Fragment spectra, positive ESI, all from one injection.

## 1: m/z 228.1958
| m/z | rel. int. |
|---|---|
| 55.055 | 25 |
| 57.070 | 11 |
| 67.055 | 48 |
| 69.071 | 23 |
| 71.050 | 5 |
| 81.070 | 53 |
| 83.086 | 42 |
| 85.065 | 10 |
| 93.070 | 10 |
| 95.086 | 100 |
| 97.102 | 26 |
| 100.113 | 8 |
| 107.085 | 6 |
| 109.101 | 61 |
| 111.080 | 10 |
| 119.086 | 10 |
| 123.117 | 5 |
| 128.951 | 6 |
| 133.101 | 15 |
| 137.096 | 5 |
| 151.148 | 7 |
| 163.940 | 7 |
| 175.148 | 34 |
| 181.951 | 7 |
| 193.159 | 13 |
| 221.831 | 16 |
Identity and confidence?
The ion is C13H26NO2+. Estimated probability 1.00. RT = 7.3 min.
Peak formulas, by exact mass: m/z 193.159 C13H21O+ loss of H2O + NH3; m/z 175.148 C13H19+ loss of 2 H2O + NH3; m/z 151.148 C11H19+ loss of C2H7NO2; m/z 133.101 C10H13+ loss of C3H13NO2; m/z 123.117 C9H15+; m/z 119.086 C9H11+; m/z 111.080 C7H11O+; m/z 109.101 C8H13+; m/z 107.085 C8H11+; m/z 100.113 C6H14N+; m/z 97.102 C7H13+; m/z 95.086 C7H11+; m/z 93.070 C7H9+; m/z 85.065 C5H9O+; m/z 83.086 C6H11+; m/z 81.070 C6H9+; m/z 71.050 C4H7O+; m/z 69.071 C5H9+; m/z 67.055 C5H7+; m/z 57.070 C4H9+; m/z 55.055 C4H7+

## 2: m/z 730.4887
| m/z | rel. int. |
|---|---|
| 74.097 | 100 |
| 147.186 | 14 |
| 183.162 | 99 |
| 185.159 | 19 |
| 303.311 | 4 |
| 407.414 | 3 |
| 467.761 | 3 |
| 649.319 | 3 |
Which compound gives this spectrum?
Not annotated. RT = 6.0 min

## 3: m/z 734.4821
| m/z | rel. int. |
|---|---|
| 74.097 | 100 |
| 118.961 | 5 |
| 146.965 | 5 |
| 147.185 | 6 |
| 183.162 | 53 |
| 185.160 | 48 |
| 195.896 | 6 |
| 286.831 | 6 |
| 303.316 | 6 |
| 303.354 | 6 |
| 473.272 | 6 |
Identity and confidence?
Unassigned. RT = 6.5 min

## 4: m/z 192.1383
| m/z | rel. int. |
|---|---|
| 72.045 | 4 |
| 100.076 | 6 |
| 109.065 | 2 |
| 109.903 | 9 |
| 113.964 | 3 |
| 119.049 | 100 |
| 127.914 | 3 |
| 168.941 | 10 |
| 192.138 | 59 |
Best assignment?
The ion is C12H18NO+. Class: Benzene and substituted derivatives. Estimated probability 1.00. RT = 7.4 min.
Peak formulas, by exact mass: m/z 192.138 C12H18NO+ (precursor); m/z 119.049 C8H7O+ loss of C4H11N; m/z 100.076 C5H10NO+ loss of C7H8

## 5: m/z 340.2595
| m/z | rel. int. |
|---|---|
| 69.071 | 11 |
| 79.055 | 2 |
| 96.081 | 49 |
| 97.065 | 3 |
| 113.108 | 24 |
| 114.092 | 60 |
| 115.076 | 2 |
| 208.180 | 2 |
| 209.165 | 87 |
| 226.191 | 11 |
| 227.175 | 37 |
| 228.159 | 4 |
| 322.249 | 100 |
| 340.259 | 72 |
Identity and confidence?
The ion is C18H34N3O3+. Class: Lactams. Estimated probability 0.99. RT = 3.1 min.
Peak formulas, by exact mass: m/z 340.259 C18H34N3O3+ (precursor); m/z 322.249 C18H32N3O2+ loss of H2O; m/z 227.175 C12H23N2O2+; m/z 226.191 C12H24N3O+; m/z 209.165 C12H21N2O+; m/z 114.092 C6H12NO+; m/z 113.108 C6H13N2+; m/z 96.081 C6H10N+; m/z 69.071 C5H9+

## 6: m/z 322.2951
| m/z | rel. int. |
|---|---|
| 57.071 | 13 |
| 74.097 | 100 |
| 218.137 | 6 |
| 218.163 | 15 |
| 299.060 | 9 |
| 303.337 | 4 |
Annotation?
Unknown. RT = 7.1 min

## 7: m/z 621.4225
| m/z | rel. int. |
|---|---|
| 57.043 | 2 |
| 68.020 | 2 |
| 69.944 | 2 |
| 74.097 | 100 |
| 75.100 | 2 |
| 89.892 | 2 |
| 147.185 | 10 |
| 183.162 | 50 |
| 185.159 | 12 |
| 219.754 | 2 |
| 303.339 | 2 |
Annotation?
No confident match or formula. RT = 6.8 min

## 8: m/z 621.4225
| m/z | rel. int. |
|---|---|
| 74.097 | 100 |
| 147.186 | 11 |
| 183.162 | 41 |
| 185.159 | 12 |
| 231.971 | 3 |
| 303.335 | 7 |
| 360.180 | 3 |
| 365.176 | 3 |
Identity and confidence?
No annotation. RT = 5.2 min

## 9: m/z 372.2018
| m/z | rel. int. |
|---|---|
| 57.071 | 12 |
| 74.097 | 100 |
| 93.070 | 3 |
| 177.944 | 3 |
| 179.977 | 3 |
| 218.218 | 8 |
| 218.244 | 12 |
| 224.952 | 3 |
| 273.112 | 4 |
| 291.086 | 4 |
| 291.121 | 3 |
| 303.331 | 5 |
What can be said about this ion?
The ion is C18H30NO7+. This ion alone may not settle the call. Estimated probability 0.93. RT = 3.2 min.
Peak formulas, by exact mass: m/z 273.112 C16H17O4+ loss of C2H13NO3; m/z 74.097 C4H12N+; m/z 57.071 C4H9+

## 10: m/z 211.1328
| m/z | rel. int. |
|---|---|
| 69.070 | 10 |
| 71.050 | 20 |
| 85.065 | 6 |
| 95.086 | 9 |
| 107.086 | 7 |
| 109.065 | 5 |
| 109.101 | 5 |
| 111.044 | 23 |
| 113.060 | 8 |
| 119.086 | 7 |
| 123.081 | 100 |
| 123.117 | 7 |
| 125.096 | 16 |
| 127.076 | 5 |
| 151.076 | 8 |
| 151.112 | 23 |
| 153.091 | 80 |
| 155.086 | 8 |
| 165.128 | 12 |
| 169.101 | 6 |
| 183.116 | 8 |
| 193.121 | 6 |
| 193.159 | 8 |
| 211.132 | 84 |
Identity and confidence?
The ion is C12H19O3+. Estimated probability 1.00. RT = 6.4 min.
Peak formulas, by exact mass: m/z 211.132 C12H19O3+ (precursor); m/z 165.128 C11H17O+ loss of CH2O2; m/z 153.091 C9H13O2+ loss of C3H6O; m/z 151.112 C10H15O+ loss of C2H4O2; m/z 151.076 C9H11O2+ loss of C3H8O; m/z 127.076 C7H11O2+ loss of C5H8O; m/z 125.096 C8H13O+ loss of C4H6O2; m/z 123.117 C9H15+ loss of C3H4O3; m/z 123.081 C8H11O+ loss of C4H8O2; m/z 119.086 C9H11+ loss of C3H8O3; m/z 113.060 C6H9O2+ loss of C6H10O; m/z 111.044 C6H7O2+; m/z 109.101 C8H13+; m/z 109.065 C7H9O+; m/z 107.086 C8H11+; m/z 95.086 C7H11+; m/z 85.065 C5H9O+; m/z 71.050 C4H7O+; m/z 69.070 C5H9+

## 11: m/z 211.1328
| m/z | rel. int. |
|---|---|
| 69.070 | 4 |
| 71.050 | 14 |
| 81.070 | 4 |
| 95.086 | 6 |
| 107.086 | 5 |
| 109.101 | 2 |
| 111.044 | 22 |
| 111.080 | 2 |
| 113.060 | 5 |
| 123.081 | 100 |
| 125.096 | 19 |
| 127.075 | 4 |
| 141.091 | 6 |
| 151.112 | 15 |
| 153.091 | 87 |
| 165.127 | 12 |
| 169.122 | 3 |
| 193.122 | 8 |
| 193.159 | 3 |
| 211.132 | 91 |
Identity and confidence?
The ion is C12H19O3+. Estimated probability 1.00. RT = 6.1 min.
Peak formulas, by exact mass: m/z 211.132 C12H19O3+ (precursor); m/z 193.122 C12H17O2+ loss of H2O; m/z 165.127 C11H17O+ loss of CH2O2; m/z 153.091 C9H13O2+ loss of C3H6O; m/z 151.112 C10H15O+ loss of C2H4O2; m/z 141.091 C8H13O2+ loss of C4H6O; m/z 127.075 C7H11O2+ loss of C5H8O; m/z 125.096 C8H13O+ loss of C4H6O2; m/z 123.081 C8H11O+ loss of C4H8O2; m/z 113.060 C6H9O2+ loss of C6H10O; m/z 111.044 C6H7O2+; m/z 107.086 C8H11+; m/z 95.086 C7H11+; m/z 71.050 C4H7O+

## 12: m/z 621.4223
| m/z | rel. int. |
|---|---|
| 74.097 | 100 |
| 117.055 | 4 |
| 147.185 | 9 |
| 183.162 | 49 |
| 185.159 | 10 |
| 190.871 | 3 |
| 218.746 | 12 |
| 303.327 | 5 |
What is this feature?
Unassigned. RT = 5.2 min

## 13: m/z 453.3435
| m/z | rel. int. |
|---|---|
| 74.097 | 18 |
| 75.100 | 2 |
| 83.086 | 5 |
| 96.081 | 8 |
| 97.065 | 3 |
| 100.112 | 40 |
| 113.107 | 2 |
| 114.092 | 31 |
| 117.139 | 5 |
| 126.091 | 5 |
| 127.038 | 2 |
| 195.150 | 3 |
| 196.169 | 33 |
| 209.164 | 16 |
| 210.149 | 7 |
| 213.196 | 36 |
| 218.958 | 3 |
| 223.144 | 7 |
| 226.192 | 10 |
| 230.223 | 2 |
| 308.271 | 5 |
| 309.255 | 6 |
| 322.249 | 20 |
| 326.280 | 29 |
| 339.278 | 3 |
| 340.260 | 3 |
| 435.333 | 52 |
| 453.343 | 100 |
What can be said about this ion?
The ion is C24H45N4O4+. Estimated probability 1.00. RT = 4.0 min.
Peak formulas, by exact mass: m/z 453.343 C24H45N4O4+ (precursor); m/z 435.333 C24H43N4O3+ loss of H2O; m/z 340.260 C18H34N3O3+; m/z 326.280 C18H36N3O2+; m/z 322.249 C18H32N3O2+; m/z 309.255 C18H33N2O2+; m/z 308.271 C18H34N3O+; m/z 230.223 C12H28N3O+; m/z 226.192 C12H24N3O+; m/z 223.144 C12H19N2O2+; m/z 213.196 C12H25N2O+; m/z 210.149 C12H20NO2+; m/z 196.169 C12H22NO+; m/z 195.150 C11H19N2O+; m/z 127.038 C6H7O3+; m/z 126.091 C7H12NO+; m/z 117.139 C6H17N2+; m/z 114.092 C6H12NO+; m/z 113.107 C6H13N2+; m/z 100.112 C6H14N+; m/z 97.065 C6H9O+; m/z 96.081 C6H10N+; m/z 83.086 C6H11+; m/z 74.097 C4H12N+

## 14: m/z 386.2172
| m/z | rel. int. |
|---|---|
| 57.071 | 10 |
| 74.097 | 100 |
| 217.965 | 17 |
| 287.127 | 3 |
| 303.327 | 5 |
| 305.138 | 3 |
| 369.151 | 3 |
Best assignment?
No annotation. RT = 4.2 min

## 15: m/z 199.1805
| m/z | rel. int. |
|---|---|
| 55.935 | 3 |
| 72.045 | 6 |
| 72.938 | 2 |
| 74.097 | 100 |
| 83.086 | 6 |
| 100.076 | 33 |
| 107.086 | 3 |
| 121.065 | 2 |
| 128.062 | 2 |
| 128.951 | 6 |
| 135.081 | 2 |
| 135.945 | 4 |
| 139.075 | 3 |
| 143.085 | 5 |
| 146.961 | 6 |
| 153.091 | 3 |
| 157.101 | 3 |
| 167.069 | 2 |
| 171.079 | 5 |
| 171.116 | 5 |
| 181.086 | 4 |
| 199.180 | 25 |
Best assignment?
Ion C11H23N2O+, likely [M+H]+ of C11H22N2O; structure open. Estimated probability 0.93. RT = 3.7 min.
Peak formulas, by exact mass: m/z 199.180 C11H23N2O+ (precursor); m/z 100.076 C5H10NO+ loss of C6H13N; m/z 83.086 C6H11+; m/z 74.097 C4H12N+; m/z 72.045 C3H6NO+
Possible structures for C11H22N2O [M+H]+ (probability): 3-cyclohexyl-1,1-diethylurea, CCN(CC)C(=O)NC1CCCCC1 (0.42); 3-(cyclopentylmethyl)-1,1-diethylurea, CCN(CC)C(=O)NCC1CCCC1 (0.06); something else (0.52)

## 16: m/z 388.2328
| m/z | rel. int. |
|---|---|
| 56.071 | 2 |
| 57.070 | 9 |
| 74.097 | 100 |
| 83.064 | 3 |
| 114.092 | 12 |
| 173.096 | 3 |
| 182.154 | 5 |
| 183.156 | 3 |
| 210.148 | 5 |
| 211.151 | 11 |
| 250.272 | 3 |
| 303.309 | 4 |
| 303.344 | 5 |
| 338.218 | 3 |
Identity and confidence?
Not annotated. RT = 4.7 min

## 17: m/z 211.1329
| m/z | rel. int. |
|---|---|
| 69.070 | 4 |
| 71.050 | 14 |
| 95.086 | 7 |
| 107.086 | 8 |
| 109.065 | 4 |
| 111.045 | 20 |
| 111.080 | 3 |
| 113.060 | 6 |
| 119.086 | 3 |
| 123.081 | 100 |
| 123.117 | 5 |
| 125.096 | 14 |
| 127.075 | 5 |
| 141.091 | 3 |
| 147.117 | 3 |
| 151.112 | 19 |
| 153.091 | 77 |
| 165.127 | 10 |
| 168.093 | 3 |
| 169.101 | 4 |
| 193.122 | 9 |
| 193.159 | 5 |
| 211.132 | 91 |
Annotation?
The ion is C12H19O3+. Estimated probability 1.00. RT = 6.2 min.
Peak formulas, by exact mass: m/z 211.132 C12H19O3+ (precursor); m/z 193.122 C12H17O2+ loss of H2O; m/z 165.127 C11H17O+ loss of CH2O2; m/z 153.091 C9H13O2+ loss of C3H6O; m/z 151.112 C10H15O+ loss of C2H4O2; m/z 127.075 C7H11O2+ loss of C5H8O; m/z 125.096 C8H13O+ loss of C4H6O2; m/z 123.117 C9H15+ loss of C3H4O3; m/z 123.081 C8H11O+ loss of C4H8O2; m/z 113.060 C6H9O2+ loss of C6H10O; m/z 111.045 C6H7O2+; m/z 107.086 C8H11+; m/z 95.086 C7H11+; m/z 71.050 C4H7O+; m/z 69.070 C5H9+

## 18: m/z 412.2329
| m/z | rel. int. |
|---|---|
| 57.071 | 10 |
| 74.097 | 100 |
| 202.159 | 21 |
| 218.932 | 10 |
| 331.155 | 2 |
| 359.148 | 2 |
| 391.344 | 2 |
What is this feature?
No annotation. RT = 5.4 min

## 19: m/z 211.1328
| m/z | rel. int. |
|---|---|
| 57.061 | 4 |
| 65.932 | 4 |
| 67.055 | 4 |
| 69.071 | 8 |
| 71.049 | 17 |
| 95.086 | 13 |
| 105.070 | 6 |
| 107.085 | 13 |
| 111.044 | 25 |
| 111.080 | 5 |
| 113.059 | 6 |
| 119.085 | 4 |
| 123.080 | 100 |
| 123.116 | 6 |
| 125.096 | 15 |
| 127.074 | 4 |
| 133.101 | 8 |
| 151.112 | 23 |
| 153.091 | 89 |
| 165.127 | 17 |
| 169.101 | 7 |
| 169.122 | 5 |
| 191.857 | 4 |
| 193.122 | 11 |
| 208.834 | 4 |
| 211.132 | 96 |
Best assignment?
The ion is C12H19O3+. Estimated probability 1.00. RT = 6.3 min.
Peak formulas, by exact mass: m/z 211.132 C12H19O3+ (precursor); m/z 193.122 C12H17O2+ loss of H2O; m/z 169.122 C10H17O2+ loss of C2H2O; m/z 165.127 C11H17O+ loss of CH2O2; m/z 153.091 C9H13O2+ loss of C3H6O; m/z 151.112 C10H15O+ loss of C2H4O2; m/z 133.101 C10H13+ loss of C2H6O3; m/z 125.096 C8H13O+ loss of C4H6O2; m/z 123.116 C9H15+ loss of C3H4O3; m/z 123.080 C8H11O+ loss of C4H8O2; m/z 119.085 C9H11+ loss of C3H8O3; m/z 113.059 C6H9O2+ loss of C6H10O; m/z 111.080 C7H11O+; m/z 111.044 C6H7O2+; m/z 107.085 C8H11+; m/z 105.070 C8H9+; m/z 95.086 C7H11+; m/z 71.049 C4H7O+; m/z 69.071 C5H9+

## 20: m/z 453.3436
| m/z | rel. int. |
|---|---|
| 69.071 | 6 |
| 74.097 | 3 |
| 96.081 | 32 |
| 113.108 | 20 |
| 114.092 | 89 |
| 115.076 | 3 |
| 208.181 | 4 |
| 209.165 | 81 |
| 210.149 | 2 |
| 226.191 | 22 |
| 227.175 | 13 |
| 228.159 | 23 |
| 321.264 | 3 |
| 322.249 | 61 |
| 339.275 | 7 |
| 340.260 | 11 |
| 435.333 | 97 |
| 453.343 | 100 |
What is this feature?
The ion is C24H45N4O4+. Class: Lactams. Estimated probability 0.99. RT = 3.8 min.
Peak formulas, by exact mass: m/z 453.343 C24H45N4O4+ (precursor); m/z 435.333 C24H43N4O3+ loss of H2O; m/z 340.260 C18H34N3O3+; m/z 339.275 C18H35N4O2+; m/z 322.249 C18H32N3O2+; m/z 228.159 C12H22NO3+; m/z 227.175 C12H23N2O2+; m/z 226.191 C12H24N3O+; m/z 209.165 C12H21N2O+; m/z 208.181 C12H22N3+; m/z 114.092 C6H12NO+; m/z 113.108 C6H13N2+; m/z 96.081 C6H10N+; m/z 69.071 C5H9+

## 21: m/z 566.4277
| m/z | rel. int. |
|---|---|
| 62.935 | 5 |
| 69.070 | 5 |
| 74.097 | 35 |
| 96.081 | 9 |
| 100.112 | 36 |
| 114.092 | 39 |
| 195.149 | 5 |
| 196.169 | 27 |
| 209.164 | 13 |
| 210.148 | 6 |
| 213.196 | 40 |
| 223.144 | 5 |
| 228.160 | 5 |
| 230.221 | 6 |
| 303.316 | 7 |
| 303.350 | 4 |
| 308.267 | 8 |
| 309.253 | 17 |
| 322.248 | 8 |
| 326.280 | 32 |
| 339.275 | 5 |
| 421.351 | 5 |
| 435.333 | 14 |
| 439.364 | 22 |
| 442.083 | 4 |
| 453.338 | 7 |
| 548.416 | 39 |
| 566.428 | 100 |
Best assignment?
Ion C30H56N5O5+, likely [M+H]+ of C30H55N5O5; structure open. Estimated probability 0.93. RT = 4.5 min.
Peak formulas, by exact mass: m/z 566.428 C30H56N5O5+ (precursor); m/z 439.364 C24H47N4O3+; m/z 435.333 C24H43N4O3+; m/z 339.275 C18H35N4O2+; m/z 326.280 C18H36N3O2+; m/z 309.253 C16H31N5O+•; m/z 228.160 C12H22NO3+; m/z 223.144 C12H19N2O2+; m/z 213.196 C12H25N2O+; m/z 210.148 C10H18N4O+•; m/z 209.164 C12H21N2O+; m/z 196.169 C12H22NO+; m/z 195.149 C9H17N5+•; m/z 114.092 C6H12NO+; m/z 100.112 C6H14N+; m/z 96.081 C6H10N+; m/z 74.097 C4H12N+; m/z 69.070 C5H9+

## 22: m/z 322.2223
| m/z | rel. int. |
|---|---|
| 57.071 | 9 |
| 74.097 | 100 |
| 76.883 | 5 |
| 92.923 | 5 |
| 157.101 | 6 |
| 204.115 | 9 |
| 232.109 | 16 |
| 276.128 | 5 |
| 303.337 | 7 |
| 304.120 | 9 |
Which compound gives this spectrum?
No annotation. RT = 4.0 min

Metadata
Source given for the study: environmental samples
Instrument: Q Exactive
Study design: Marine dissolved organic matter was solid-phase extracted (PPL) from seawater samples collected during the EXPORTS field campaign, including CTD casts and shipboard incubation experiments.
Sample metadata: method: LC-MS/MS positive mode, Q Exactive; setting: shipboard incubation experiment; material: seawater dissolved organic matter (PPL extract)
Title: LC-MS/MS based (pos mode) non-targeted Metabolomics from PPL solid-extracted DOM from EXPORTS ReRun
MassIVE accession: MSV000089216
